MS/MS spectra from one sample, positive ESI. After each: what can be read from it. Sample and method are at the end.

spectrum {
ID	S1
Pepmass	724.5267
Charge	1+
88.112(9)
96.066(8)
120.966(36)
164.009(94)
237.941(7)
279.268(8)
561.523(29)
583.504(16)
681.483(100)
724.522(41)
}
Likely formula C39H76NO7P ([M+Na]+, ion C39H76NNaO7P+). Likely class: Glycerophospholipids. (p = 0.94).
Annotated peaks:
  88.112 C5H14N+
  164.009 C2H8NNaO4P+
  279.268 C19H35O+
  583.504 C37H68NaO3+
  681.483 C37H71NaO7P+ (loss of C2H5N)
  724.522 precursor

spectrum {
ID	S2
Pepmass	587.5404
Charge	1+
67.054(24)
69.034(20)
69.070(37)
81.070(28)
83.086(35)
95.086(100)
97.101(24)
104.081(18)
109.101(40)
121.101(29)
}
Tentative composition C39H71O3+. (p = 0.66).
Structure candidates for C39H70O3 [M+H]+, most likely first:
  0.10 19-acetylheptatriaconta-9,28-diene-18,20-dione, CCCCCCCCC=CCCCCCCCC(=O)C(C(C)=O)C(=O)CCCCCCCC=CCCCCCCCC
  0.10 nonatriaconta-9,30-diene-18,20,22-trione, CCCCCCCCC=CCCCCCCCC(=O)CC(=O)CC(=O)CCCCCCCC=CCCCCCCCC
  0.04 CCCCCCCCC=CCCCCCCCC(=O)C=CCOC(=O)CCCCCCCC=CCCCCCCCC (in silico)
  0.76 not listed
Annotated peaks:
  67.054 C5H7+
  69.034 C4H5O+
  69.070 C5H9+
  81.070 C6H9+
  83.086 C6H11+
  95.086 C7H11+
  97.101 C7H13+
  109.101 C8H13+
  121.101 C9H13+

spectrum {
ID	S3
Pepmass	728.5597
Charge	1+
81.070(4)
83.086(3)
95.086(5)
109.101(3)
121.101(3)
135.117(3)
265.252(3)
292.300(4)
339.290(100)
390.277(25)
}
Composition C41H79NO7P+; not identified further. Likely class: Glycerophospholipids. (p = 1.00).
Annotated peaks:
  95.086 C7H11+
  339.290 C21H39O3+
  390.277 C20H41NO4P+

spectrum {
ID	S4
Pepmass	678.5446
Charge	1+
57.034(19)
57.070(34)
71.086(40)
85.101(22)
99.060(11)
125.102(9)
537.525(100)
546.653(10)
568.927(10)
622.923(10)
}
Composition C37H77NO7P+; not identified further. Likely class: Glycerophospholipids. (p = 0.97).
Annotated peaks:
  57.034 C3H5O+
  57.070 C4H9+
  71.086 C5H11+
  85.101 C6H13+
  537.525 C35H69O3+

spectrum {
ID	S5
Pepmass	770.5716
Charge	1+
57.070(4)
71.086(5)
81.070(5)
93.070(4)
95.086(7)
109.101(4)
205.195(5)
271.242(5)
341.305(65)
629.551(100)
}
Level 3: PE 38:3 | C43H80NO8P | [M+H]+. Sum composition; the individual chains are not resolved.
Annotated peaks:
  57.070 C4H9+
  71.086 C5H11+
  81.070 C6H9+
  93.070 C7H9+
  95.086 C7H11+
  109.101 C8H13+
  205.195 C15H25+
  271.242 C20H31+
  341.305 C21H41O3+
  629.551 C41H73O4+

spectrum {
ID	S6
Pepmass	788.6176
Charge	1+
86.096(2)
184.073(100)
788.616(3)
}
Lipid PC 36:1 (C44H86NO8P, [M+H]+); chains and positions are not fixed. (p = 0.97).
Annotated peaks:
  184.073 C5H15NO4P+
  788.616 precursor

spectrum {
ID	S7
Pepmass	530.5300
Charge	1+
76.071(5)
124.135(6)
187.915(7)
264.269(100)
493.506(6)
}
Composition C36H68NO+; not identified further. (p = 0.97).
Annotated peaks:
  264.269 C18H34N+

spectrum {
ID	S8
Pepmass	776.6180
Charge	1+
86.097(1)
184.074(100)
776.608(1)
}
Lipid PC 35:0 (C43H86NO8P, [M+H]+); chains and positions are not fixed. (p = 1.00).
Annotated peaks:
  184.074 C5H15NO4P+

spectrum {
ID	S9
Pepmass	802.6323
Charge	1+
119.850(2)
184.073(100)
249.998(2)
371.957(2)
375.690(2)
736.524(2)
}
PC 37:1, C45H88NO8P, [M+H]+; phosphatidylcholine by its class-specific fragments.
Annotated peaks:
  184.073 C5H15NO4P+

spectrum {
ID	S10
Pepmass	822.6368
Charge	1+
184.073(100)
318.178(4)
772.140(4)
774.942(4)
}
Likely formula C48H88NO7P ([M+H]+, ion C48H89NO7P+). Likely class: Glycerophospholipids. (p = 0.90).
Annotated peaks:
  184.073 C5H15NO4P+

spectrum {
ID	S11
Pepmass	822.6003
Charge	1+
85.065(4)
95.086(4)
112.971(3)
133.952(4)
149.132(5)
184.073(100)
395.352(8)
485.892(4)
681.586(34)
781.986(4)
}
The ion is best explained as C47H85NO8P+.
Annotated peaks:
  149.132 C11H17+
  184.073 C5H15NO4P+
  395.352 C25H47O3+

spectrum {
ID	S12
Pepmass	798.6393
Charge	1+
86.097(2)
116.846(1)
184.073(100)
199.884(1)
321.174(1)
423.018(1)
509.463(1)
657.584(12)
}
Level 3: PC O-38:3 | C46H88NO7P | [M+H]+.
Annotated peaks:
  184.073 C5H15NO4P+
  657.584 C43H77O4+

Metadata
Sample origin: Homo sapiens
MS platform: Thermo Q Exactive Orbitrap
Genotype: wild type control
Extract: butanol-methanol 1:1
Material: prostate cancer cells
Strain: 22Rv1
Sample metadata: chromatography: Reversed phase; Acquity CSH C18 (100 x 2.1mm, 1.7um); condition: 22rv1_CTL
Dataset: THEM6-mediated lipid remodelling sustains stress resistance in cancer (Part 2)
